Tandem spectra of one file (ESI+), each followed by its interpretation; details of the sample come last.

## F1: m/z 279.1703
86.096 151 C5H12N+
120.081 999 C8H10N+
121.084 44
132.102 32 C6H14NO2+
279.170 66 precursor
Interpretation: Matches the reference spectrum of H-Phe-Leu-OH. Formula C15H22N2O3, ion [M+H]+, structure CC(C)CC(NC(=O)C(N)Cc1ccccc1)C(=O)O. Alternative with the same formula: Phenylalanylisoleucine (CCC(C)C(NC(=O)C(N)Cc1ccccc1)C(=O)O). Belongs to Organic acids and derivatives > Carboxylic acids and derivatives. Retention time: 2.9 min.

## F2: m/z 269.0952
69.070 59 C5H9+
81.070 51 C6H9+
82.065 237 C5H8N+
100.112 766 C6H14N+
114.091 56 C6H12NO+
131.085 49 C10H11+
150.091 77 C9H12NO+
169.043 357 C7H9N2OS+
181.043 68 C8H9N2OS+
209.116 70 C12H17O3+
223.090 993 C11H15N2OS+
224.091 62
251.085 999 C12H15N2O2S+
252.087 74
Interpretation: Ion C12H17N2O3S+, likely [M+H]+ of C12H16N2O3S; structure open. Retention time: 3.9 min.

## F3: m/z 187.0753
57.070 264
81.070 96
85.028 144 C4H5O2+
102.055 211
102.091 214
123.080 105
123.117 82
131.085 207 C10H11+
141.127 135
144.057 290 C10H8O+•
145.065 999 C10H9O+
159.080 657 C11H11O+
159.116 85
187.075 871 precursor
Interpretation: Composition C12H11O2+; not identified further. Retention time: 3.9 min.

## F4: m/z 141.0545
67.054 87 C5H7+
71.049 39 C4H7O+
81.033 479 C5H5O+
81.070 27
95.049 999 C6H7O+
95.085 56
96.052 49
97.065 40
99.044 60 C5H7O2+
113.060 31 C6H9O2+
113.964 36
122.032 40
123.044 149 C7H7O2+
141.055 444 precursor
Interpretation: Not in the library, but it fragments like Phloroglucinol (Oc1cc(O)cc(O)c1) offset by +14.0157 = +CH2. (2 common, 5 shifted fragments) Ion C7H9O3+, neutral C7H8O3. The scaffold is a hypothesis. Retention time: 0.6 min.

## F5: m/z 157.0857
55.018 107
55.054 69
73.028 75
79.054 133 C6H7+
83.085 146 C6H11+
93.070 193 C7H9+
95.049 208 C6H7O+
97.065 212 C6H9O+
101.023 497
111.044 62 C6H7O2+
111.080 725 C7H11O+
121.065 150 C8H9O+
139.075 999 C8H11O2+
157.086 172 precursor
Interpretation: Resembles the [M+H]+ spectrum of Terrein (CC=CC1=CC(=O)C(O)C1O, m/z 155.0703); the precursor differs by +H2. (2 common, 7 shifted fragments) So [M+H]+ of C8H12O3. The scaffold is a hypothesis. Retention time: 1.0 min.

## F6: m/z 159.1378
55.055 495 C4H7+
57.070 538 C4H9+
67.054 462 C5H7+
69.070 566 C5H9+
71.049 463 C4H7O+
81.070 752 C6H9+
89.060 999
95.049 383
95.085 538 C7H11+
99.044 654
103.075 514 C5H11O2+
113.015 398
131.049 550
131.085 566
Interpretation: Ion C9H19O2+, likely [M+H]+ of C9H18O2; structure open. Retention time: 0.2 min.
Ranked candidates for C9H18O2 [M+H]+: Perlargonic acid, CCCCCCCCC(=O)O, p=0.17 | 7-methyloctanoic acid, CC(C)CCCCCC(=O)O, p=0.14 | 6-methyloctanoic acid, CCC(C)CCCCC(=O)O, p=0.07 | 4-Methyl-octanoic Acid, CCCCC(C)CCC(=O)O, p=0.05 | 4-hydroxynon-2-en-1-ol, CCCCCC(O)C=CCO, p=0.03 | other, p=0.54

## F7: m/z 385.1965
162.091 173 C10H12NO+
164.107 177 C10H14NO+
166.086 167 C9H12NO2+
184.097 267 C9H14NO3+
226.107 541 C11H16NO4+
255.134 183 C12H19N2O4+
281.149 182 C14H21N2O4+
307.164 185 C16H23N2O4+
321.180 999 C17H25N2O4+
323.196 196 C17H27N2O4+
325.175 383 C16H25N2O5+
343.186 594 C16H27N2O6+
367.186 700 C18H27N2O6+
385.196 887 precursor
Interpretation: Ion C18H29N2O7+, likely [M+H]+ of C18H28N2O7; structure open. Likely class: Carboxylic acids and derivatives. Retention time: 3.6 min.

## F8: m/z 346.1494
73.028 409 C3H5O2+
79.054 316 C6H7+
95.049 589 C6H7O+
101.035 237
105.070 192 C8H9+
107.049 999 C7H7O+
119.049 553 C8H7O+
123.080 309 C8H11O+
133.065 266 C9H9O+
135.044 623 C8H7O2+
137.060 211 C8H9O2+
153.055 257 C8H9O3+
179.070 398 C10H11O3+
311.112 227 C15H19O7+
Interpretation: Ion C15H24NO8+, likely [M+NH4]+ of C15H20O8; structure open. Retention time: 2.7 min.

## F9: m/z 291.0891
77.006 999 C2H5OS+
79.054 362 C6H7+
81.070 412 C6H9+
95.049 920 C6H7O+
95.085 675 C7H11+
97.028 676 C5H5O2+
107.049 399 C7H7O+
123.044 289 C7H7O2+
123.080 563 C8H11O+
135.044 550 C8H7O2+
136.052 288 C8H8O2+•
139.039 941 C7H7O3+
193.049 320 C10H9O4+
291.088 288 precursor
Interpretation: Ion C12H19O6S+, likely [M+H]+ of C12H18O6S; structure open. Retention time: 1.0 min.

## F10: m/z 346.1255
60.045 131 C2H6NO+
86.060 207 C4H8NO+
86.096 362 C5H12N+
95.049 135 C6H7O+
109.065 172 C7H9O+
120.048 199
145.101 135 C11H13+
168.063 915 C6H11NNaO3+
186.112 657 C9H16NO3+
191.106 183 C12H15O2+
216.102 820 C13H14NO2+
219.063 692 C10H12NaO4+
233.129 445
346.126 999 precursor
Interpretation: Ion C16H21NNaO6+, likely [M+Na]+ of C16H21NO6; structure open. Retention time: 4.1 min.

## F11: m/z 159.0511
58.065 123
61.040 999
69.034 339
70.065 199
73.040 293 C2H5N2O+
88.050 99
95.085 92
99.019 530 C3H3N2O2+
99.044 289
100.076 127
113.071 160
113.964 151
116.045 433 C3H6N3O2+
116.070 110
Interpretation: Ion C4H7N4O3+, likely [M+H]+ of C4H6N4O3; structure open. Retention time: 0.3 min.
Ranked candidates for C4H6N4O3 [M+H]+: Allantoin, NC(=O)NC1N=C(O)N=C1O, p=0.45 | 6-amino-5-nitroso-1,3-diazinane-2,4-dione, NC1NC(=O)NC(=O)C1N=O, p=0.06 | (5-hydroxy-2-oxo-1H-imidazol-3-yl)urea, NC(=O)Nn1cc(O)[nH]c1=O, p=0.04 | other, p=0.45

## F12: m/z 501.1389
119.049 34
147.044 50 C9H7O2+
175.039 118 C10H7O3+
193.049 111 C10H9O4+
205.049 173 C11H9O4+
308.067 72
309.075 39
323.091 104 C19H15O5+
325.107 199 C19H17O5+
326.078 486 C18H14O6+•
327.082 53
351.086 999 C20H15O6+
352.089 120
369.096 92 C20H17O7+
Interpretation: Composition C25H25O11+; not identified further. Retention time: 3.7 min.

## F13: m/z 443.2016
86.096 811 C5H12N+
136.076 401 C8H10NO+
179.070 521 C10H11O3+
184.097 381 C9H14NO3+
226.107 763 C11H16NO4+
240.123 369 C12H18NO4+
282.170 917 C15H24NO4+
284.113 521 C13H18NO6+
365.171 346 C18H25N2O6+
379.186 786 C19H27N2O6+
383.181 595 C18H27N2O7+
401.191 614 C18H29N2O8+
425.191 999 C20H29N2O8+
443.202 702 precursor
Interpretation: Ion C20H31N2O9+, likely [M+H]+ of C20H30N2O9; structure open. Retention time: 3.6 min.

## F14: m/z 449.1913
120.081 199 C8H10N+
154.086 198 C8H12NO2+
196.097 284 C10H14NO3+
214.107 436 C10H16NO4+
219.063 241
238.107 202 C12H16NO4+
256.118 999 C12H18NO5+
319.128 228 C16H19N2O5+
371.160 306 C20H23N2O5+
385.175 399 C21H25N2O5+
389.171 290 C20H25N2O6+
407.181 694 C20H27N2O7+
431.181 443 C22H27N2O7+
449.191 427 precursor
Interpretation: Ion C22H29N2O8+, likely [M+H]+ of C22H28N2O8; structure open. Retention time: 3.7 min.

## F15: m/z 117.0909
55.054 255 C4H7+
57.034 231 C3H5O+
57.070 579 C4H9+
69.033 231 C4H5O+
69.070 156 C5H9+
71.049 306 C4H7O+
72.081 176
73.028 180 C3H5O2+
75.044 476 C3H7O2+
87.044 184 C4H7O2+
89.060 999 C4H9O2+
99.044 173
115.054 218
117.091 300 precursor
Interpretation: Ion C6H13O2+, likely [M+H]+ of C6H12O2; structure open. Retention time: 0.2 min.
Ranked candidates for C6H12O2 [M+H]+: hexanoate, CCCCCC(=O)O, p=0.36 | 2-Methylvaleric Acid, CCCC(C)C(=O)O, p=0.11 | 4-Methylvaleric acid, CC(C)CCC(=O)O, p=0.05 | 2-ethylbutyric acid, CCC(CC)C(=O)O, p=0.04 | other, p=0.44

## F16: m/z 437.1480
137.060 46 C8H9O2+
197.081 121 C10H13O4+
235.027 81
241.045 210
253.038 999
254.042 86
259.055 418
271.049 702
272.052 56
276.054 89 C8H8F2N5O4+
301.066 57
377.127 94 C15H15F2N8O2+
419.137 57 C17H17F2N8O3+
437.150 98 precursor
Interpretation: Best formula C17H18F2N8O4 as [M+H]+; not identified further. Retention time: 2.6 min.

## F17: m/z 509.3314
58.065 257 C3H8N+
70.065 248 C4H8N+
72.081 58 C4H10N+
168.102 63 C9H14NO2+
184.133 394 C10H18NO2+
212.128 999 C11H18NO3+
269.186 165 C14H25N2O3+
297.181 74 C15H25N2O4+
297.217 87 C16H29N2O3+
325.212 285 C17H29N2O4+
382.269 182 C20H36N3O4+
410.264 191 C21H36N3O5+
481.338 134 C25H45N4O5+
509.335 189 precursor
Interpretation: Ion C26H45N4O6+, likely [M+H]+ of C26H44N4O6; structure open. Likely class: Peptidomimetics. Retention time: 4.3 min.

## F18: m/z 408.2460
100.112 476 C6H14N+
120.081 267 C8H10N+
126.052 77 C4H9NNaO2+
128.107 61 C7H14NO+
196.094 874 C8H15NNaO3+
197.098 47
207.111 101 C9H16N2NaO2+
224.164 52 C13H22NO2+
261.193 89 C14H26N2NaO+
283.201 83 C15H27N2O3+
305.183 999 C15H26N2NaO3+
306.186 96
323.193 342 C15H28N2NaO4+
408.246 276 precursor
Interpretation: Ion C19H35N3NaO5+, likely [M+Na]+ of C19H35N3O5; structure open. Likely class: Carboxylic acids and derivatives. Retention time: 4.0 min.

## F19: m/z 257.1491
60.045 122 C2H6NO+
86.096 802 C5H12N+
95.049 75 C6H7O+
98.060 327 C5H8NO+
121.028 123 C7H5O2+
133.065 84 C9H9O+
135.044 81 C8H7O2+
137.060 106 C8H9O2+
143.082 64 C6H11N2O2+
151.075 58 C9H11O2+
179.070 82 C10H11O3+
211.144 999 C11H19N2O2+
212.147 57
239.139 294 C12H19N2O3+
Interpretation: Ion C12H21N2O4+, likely [M+H]+ of C12H20N2O4; structure open. Likely class: Carboxylic acids and derivatives. Retention time: 2.3 min.

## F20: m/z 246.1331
72.044 82 C3H6NO+
81.070 27
85.065 20
86.096 23
107.085 24
114.055 524 C5H8NO2+
145.101 21
178.120 174
191.107 28
205.131 999
206.134 45
Interpretation: Ion C11H20NO5+, likely [M+H]+ of C11H19NO5; structure open. Likely class: Carboxylic acids and derivatives. Retention time: 3.5 min.

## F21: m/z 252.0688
130.065 540 C9H8N+
135.026 84 C8H7S+
161.059 75 C10H9O2+
164.053 163 C9H10NS+
173.083 348 C11H11NO+•
195.035 114 C9H9NO2S+•
206.063 691 C11H12NOS+
206.116 125
209.080 130
210.058 186 C10H12NO2S+
212.128 112
224.073 78 C11H14NO2S+
235.096 74
252.068 999 precursor
Interpretation: Composition C12H14NO3S+; not identified further. Retention time: 3.8 min.

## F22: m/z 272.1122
142.050 107 C6H8NO3+
154.050 303 C7H8NO3+
166.086 128 C9H12NO2+
170.045 198 C7H8NO4+
194.081 221 C10H12NO3+
200.055 140 C8H10NO5+
208.097 999 C11H14NO3+
212.056 192 C9H10NO5+
212.091 543 C10H14NO4+
226.107 90 C11H16NO4+
230.102 511 C10H16NO5+
236.092 220 C12H14NO4+
254.102 724 C12H16NO5+
272.113 845 precursor
Interpretation: Ion C12H18NO6+, likely [M+H]+ of C12H17NO6; structure open. Retention time: 2.0 min.

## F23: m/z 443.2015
72.081 94 C4H10N+
137.060 95 C8H9O2+
154.086 165 C8H12NO2+
179.070 125 C10H11O3+
184.097 114 C9H14NO3+
298.128 999 C14H20NO6+
299.131 108
313.139 100 C14H21N2O6+
365.170 95 C18H25N2O6+
379.186 285 C19H27N2O6+
383.181 151 C18H27N2O7+
401.191 287 C18H29N2O8+
425.191 342 C20H29N2O8+
443.201 379 precursor
Interpretation: Ion C20H31N2O9+, likely [M+H]+ of C20H30N2O9; structure open. Retention time: 3.3 min.

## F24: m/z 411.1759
137.060 193 C8H9O2+
293.113 269 C14H17N2O5+
305.112 149 C15H17N2O5+
307.128 204 C15H19N2O5+
329.149 163 C18H21N2O4+
333.144 313 C17H21N2O5+
347.159 999 C18H23N2O5+
348.163 132
351.154 645 C17H23N2O6+
369.165 283 C17H25N2O7+
375.154 209 C19H23N2O6+
393.165 865 C19H25N2O7+
394.168 140
411.175 604 precursor
Interpretation: Level 4: C19H26N2O8 | [M+H]+. Retention time: 3.3 min.

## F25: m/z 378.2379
72.081 267 C4H10N+
86.096 999 C5H12N+
95.049 38
120.081 544 C8H10N+
151.073 64
163.075 37
166.086 68 C9H12NO2+
185.165 546 C10H21N2O+
186.168 36
213.159 255 C11H21N2O2+
233.164 418 C14H21N2O+
261.159 122 C15H21N2O2+
265.154 52 C14H21N2O3+
347.145 64
Interpretation: Ion C20H32N3O4+, likely [M+H]+ of C20H31N3O4; structure open. Retention time: 3.3 min.
Ranked candidates for C20H31N3O4 [M+H]+: Ile-Phe-Val, CCC(C)C(N)C(=O)NC(Cc1ccccc1)C(=O)NC(C(=O)O)C(C)C, p=0.23 | Leu-Phe-Val, CC(C)CC(N)C(=O)NC(Cc1ccccc1)C(=O)NC(C(=O)O)C(C)C, p=0.05 | Leu-Val-Phe, CC(C)CC(N)C(=O)NC(C(=O)NC(Cc1ccccc1)C(=O)O)C(C)C, p=0.04 | other, p=0.68

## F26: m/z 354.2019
86.096 81 C5H12N+
97.076 51 C5H9N2+
123.080 49 C8H11O+
124.084 36
141.066 42 C6H9N2O2+
179.118 720 C10H15N2O+
180.121 41
208.144 229 C11H18N3O+
210.112 253 C11H16NO3+
223.107 210 C11H15N2O3+
254.150 53 C12H20N3O3+
308.196 755 C16H26N3O3+
309.200 80
354.201 999 precursor
Interpretation: Formula only (level 4): C17H27N3O5, [M+H]+. Retention time: 4.0 min.

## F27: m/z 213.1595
57.070 50 C4H9+
58.065 80 C3H8N+
81.070 38 C6H9+
86.060 112 C4H8NO+
86.096 41 C5H12N+
95.085 34 C7H11+
100.112 605 C6H14N+
126.128 58 C8H16N+
154.122 39 C9H16NO+
157.097 45 C7H13N2O2+
172.097 377
185.165 205 C10H21N2O+
195.101 66
213.160 999 precursor
Interpretation: Ion C11H21N2O2+, likely [M+H]+ of C11H20N2O2; structure open. Likely class: Carboxylic acids and derivatives. Retention time: 3.4 min.

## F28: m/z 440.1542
57.034 32
71.049 36
85.065 47 C5H9O+
86.096 999 C5H12N+
87.100 38
123.080 34
132.102 263 C6H14NO2+
211.086 34
265.160 35
281.152 51
376.138 80 C19H22NO7+
394.148 223 C19H24NO8+
404.134 46 C20H22NO8+
423.251 36
Interpretation: Ion C20H26NO10+, likely [M+H]+ of C20H25NO10; structure open. Likely class: Carboxylic acids and derivatives. Retention time: 4.2 min.

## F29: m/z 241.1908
69.070 32 C5H9+
86.096 232 C5H12N+
97.065 35 C6H9O+
99.044 37 C5H7O2+
100.112 563 C6H14N+
114.091 45 C6H12NO+
128.107 84 C7H14NO+
154.159 75 C10H20N+
168.174 64 C11H22N+
182.154 24 C11H20NO+
199.116 74
213.196 322 C12H25N2O+
223.132 34
241.191 999 precursor
Interpretation: Composition C13H25N2O2+; not identified further. Retention time: 4.1 min.

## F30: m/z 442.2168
86.096 994 C5H12N+
132.102 198 C6H14NO2+
136.076 681 C8H10NO+
154.086 237 C8H12NO2+
188.070 265 C11H10NO2+
249.159 450 C14H21N2O2+
266.102 711 C13H16NO5+
282.169 759 C15H24NO4+
283.128 705 C13H19N2O5+
341.170 314 C16H25N2O6+
343.089 736
383.180 999 C18H27N2O7+
424.207 283 C20H30N3O7+
442.219 330 precursor
Interpretation: Ion C20H32N3O8+, likely [M+H]+ of C20H31N3O8; structure open. Retention time: 3.5 min.

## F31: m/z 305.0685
67.054 125 C5H7+
79.054 361 C6H7+
83.049 132 C5H7O+
95.049 999 C6H7O+
97.028 937 C5H5O2+
107.049 361 C7H7O+
113.060 627 C6H9O2+
119.049 197 C8H7O+
135.044 325 C8H7O2+
136.052 256 C8H8O2+•
137.060 115 C8H9O2+
139.039 750 C7H7O3+
153.055 175 C8H9O3+
179.070 109 C10H11O3+
Interpretation: Ion C12H17O7S+, likely [M+H]+ of C12H16O7S; structure open. This ion alone may not settle the call. Retention time: 0.9 min.

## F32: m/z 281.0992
69.070 68 C5H9+
81.070 47 C6H9+
83.085 71 C6H11+
95.085 57 C7H11+
97.101 61 C7H13+
133.065 62 C9H9O+
190.122 67
218.117 41
221.078 39 C10H14NaO4+
236.128 88
245.226 49
249.073 378 C11H14NaO5+
263.237 42
281.099 999 precursor
Interpretation: Ion C12H18NaO6+, likely [M+Na]+ of C12H18O6; structure open. Retention time: 2.5 min.

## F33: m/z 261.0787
79.054 175 C6H7+
95.049 595 C6H7O+
97.028 999 C5H5O2+
107.049 248 C7H7O+
119.049 189 C8H7O+
121.028 125 C7H5O2+
135.044 352 C8H7O2+
136.052 210 C8H8O2+•
139.039 970 C7H7O3+
153.054 152 C8H9O3+
177.091 179 C11H13O2+
179.070 129 C10H11O3+
205.086 183
261.076 824 precursor
Interpretation: C11H17O5S+ fits the precursor and fragments; [M+H]+ of C11H16O5S. Structure not assigned. Retention time: 0.9 min.

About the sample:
Sample origin: Alternaria
MS platform: Q Exactive
Preparation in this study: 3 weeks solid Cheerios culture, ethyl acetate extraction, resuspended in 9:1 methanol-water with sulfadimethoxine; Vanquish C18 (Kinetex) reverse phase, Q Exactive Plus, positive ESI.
Extract: ethyl acetate
Method: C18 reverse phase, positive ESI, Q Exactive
Time: 3 weeks
Material: fungal culture extract
Project: Chemical and Genetic Fungal Diversity
